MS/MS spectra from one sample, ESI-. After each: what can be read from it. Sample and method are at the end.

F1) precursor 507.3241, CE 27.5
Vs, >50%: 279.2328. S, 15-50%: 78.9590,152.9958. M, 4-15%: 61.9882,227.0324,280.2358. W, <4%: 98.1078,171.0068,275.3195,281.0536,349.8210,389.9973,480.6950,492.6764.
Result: Unassigned.

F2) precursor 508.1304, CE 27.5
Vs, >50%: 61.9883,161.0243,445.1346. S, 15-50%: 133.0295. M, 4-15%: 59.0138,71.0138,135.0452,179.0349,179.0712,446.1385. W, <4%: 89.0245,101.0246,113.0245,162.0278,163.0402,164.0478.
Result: Unknown.

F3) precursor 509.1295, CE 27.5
Vs, >50%: 137.0244 [C7H5O3-],139.0401 [C7H7O3-],509.1298 [precursor]. S, 15-50%: 59.0138 [C2H3O2-],65.0396 [C5H5-],71.0137 [C3H3O2-],93.0345 [C6H5O-],121.0659 [C8H9O-],165.0555 [C9H9O3-],179.0348 [C9H7O4-],183.0661 [C9H11O4-],209.0452 [C10H9O5-],239.0559 [C11H11O6-],299.0766,345.1187,389.1087 [C16H21O11-],465.1397. M, 4-15%: 101.0243 [C4H5O3-].
Result: Ion formula C23H25O13-; adduct and structure open.

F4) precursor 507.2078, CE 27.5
Vs, >50%: 507.2082 [precursor]. S, 15-50%: 59.0138 [C2H3O2-],71.0138 [C3H3O2-],89.0244 [C3H5O3-],101.0244 [C4H5O3-]. M, 4-15%: 61.9883,73.0294 [C3H5O2-],85.0295 [C4H5O2-],113.0245 [C5H5O3-],119.0349 [C4H7O4-],161.0247 [C9H5O3-],161.0452 [C6H9O5-],193.0504 [C10H9O4-],221.0658,475.1248. W, <4%: 72.9931 [C2HO3-],87.0087 [C3H3O3-],131.0350 [C5H7O4-].
Result: Ion formula C22H35O13-; adduct and structure open.

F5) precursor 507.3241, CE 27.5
Vs, >50%: 471.3479 [C30H47O4-]. M, 4-15%: 61.9882,71.0011,71.0046,81.0515,96.0698,161.0240 [C9H5O3-],242.7879,277.2181 [C18H29O2-],309.9945,472.3500.
Result: Ion formula C30H48ClO4-; adduct and structure open.

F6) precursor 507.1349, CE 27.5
Vs, >50%: 139.0400 [C7H7O3-],389.1088 [C16H21O11-],507.1351 [precursor]. S, 15-50%: 65.0396 [C5H5-],121.0659 [C8H9O-],165.0555 [C9H9O3-],183.0662 [C9H11O4-],345.1185. M, 4-15%: 59.0138 [C2H3O2-],69.0344 [C4H5O-],71.0138 [C3H3O2-],85.0294 [C4H5O2-],89.0244 [C3H5O3-],93.0344 [C6H5O-],101.0245 [C4H5O3-],113.0242 [C5H5O3-],135.0300 [C4H7O5-],209.0449.
Result: Likely formula C20H28O15 ([M-H]-, ion C20H27O15-).

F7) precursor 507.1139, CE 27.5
Vs, >50%: 168.0062 [C7H4O5-•],507.1135 [precursor]. S, 15-50%: 124.0166 [C6H4O3-•],125.0244 [C6H5O3-],149.9957. M, 4-15%: 59.0137 [C2H3O2-],123.0088,134.0372 [C8H6O2-•],160.0166,161.0242 [C9H5O3-],169.0133,175.0399 [C10H7O3-],331.0666. W, <4%: 133.0292 [C8H5O2-],137.0246 [C7H5O3-],193.0505 [C10H9O4-],313.0563 [C13H13O9-],475.1281.
Result: Likely formula C23H24O13 ([M-H]-, ion C23H23O13-).

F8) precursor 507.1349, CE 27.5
Vs, >50%: 139.0400 [C7H7O3-],389.1085 [C16H21O11-]. S, 15-50%: 65.0396 [C5H5-],71.0138 [C3H3O2-],121.0659 [C8H9O-],165.0556 [C9H9O3-],183.0660 [C9H11O4-],345.1184,507.1349 [precursor]. M, 4-15%: 59.0138 [C2H3O2-],69.0345 [C4H5O-],73.0292 [C3H5O2-],85.0295 [C4H5O2-],89.0245 [C3H5O3-],101.0243 [C4H5O3-],113.0244 [C5H5O3-],209.0450,390.1118.
Result: Likely formula C20H28O15 ([M-H]-, ion C20H27O15-).

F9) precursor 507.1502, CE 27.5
Vs, >50%: 161.0243 [C9H5O3-]. S, 15-50%: 133.0294 [C8H5O2-],135.0451 [C8H7O2-],179.0348 [C9H7O4-],475.1241 [C23H23O11-],507.1495 [precursor]. M, 4-15%: 59.0137 [C2H3O2-],71.0137 [C3H3O2-],150.0321,151.0400 [C8H7O3-],203.0349 [C11H7O4-],341.0866. W, <4%: 61.9883,89.0243,101.0243,113.0245,123.0450,162.0280.
Result: Likely formula C24H28O12 ([M-H]-, ion C24H27O12-).
Candidates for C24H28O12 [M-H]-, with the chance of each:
COC(COC1OC(CO)C(OC(=O)C=Cc2ccc(O)c(O)c2)C(O)C1O)c1ccc(O)c(O)c1 (in silico) (0.11)
COC(COC1OC(CO)C(O)C(OC(=O)C=Cc2ccc(O)c(O)c2)C1O)c1ccc(O)c(O)c1 (0.03)
none of these (0.86)

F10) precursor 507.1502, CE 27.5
Vs, >50%: 161.0244 [C9H5O3-]. S, 15-50%: 133.0295 [C8H5O2-],135.0452 [C8H7O2-],179.0349 [C9H7O4-],475.1240. M, 4-15%: 123.0453 [C7H7O2-],150.0322,151.0401 [C8H7O3-],203.0350 [C11H7O4-],341.0878 [C15H17O9-],507.1494 [precursor]. W, <4%: 132.0222,162.0274,177.0555,221.0455,323.0775,476.1265.
Result: Likely formula C24H28O12 ([M-H]-, ion C24H27O12-). Class: Cinnamic acids and derivatives.
Candidates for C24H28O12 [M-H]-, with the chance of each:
COC(COC1OC(CO)C(OC(=O)C=Cc2ccc(O)c(O)c2)C(O)C1O)c1ccc(O)c(O)c1 (in silico) (0.11)
COC(COC1OC(CO)C(O)C(OC(=O)C=Cc2ccc(O)c(O)c2)C1O)c1ccc(O)c(O)c1 (0.03)
none of these (0.86)

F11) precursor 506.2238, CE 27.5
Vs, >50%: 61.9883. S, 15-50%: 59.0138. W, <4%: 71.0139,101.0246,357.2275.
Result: No annotation.

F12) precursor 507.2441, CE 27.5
Vs, >50%: 59.0138 [C2H3O2-]. S, 15-50%: 447.2234 [C21H35O10-]. M, 4-15%: 61.9883,71.0137 [C3H3O2-],73.0295 [C3H5O2-],101.0244 [C4H5O3-],113.0244 [C5H5O3-],133.0296 [C8H5O2-],135.0451 [C8H7O2-],149.0972 [C10H13O-],161.0245 [C9H5O3-],167.1077 [C10H15O2-],179.0354 [C9H7O4-],387.2020 [C19H31O8-]. W, <4%: 89.0245,153.0918,161.0448,225.1494.
Result: Ion formula C23H39O12-; adduct and structure open.

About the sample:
Species named by the depositors: Forsythia viridissima
MS platform: Q Exactive
Project: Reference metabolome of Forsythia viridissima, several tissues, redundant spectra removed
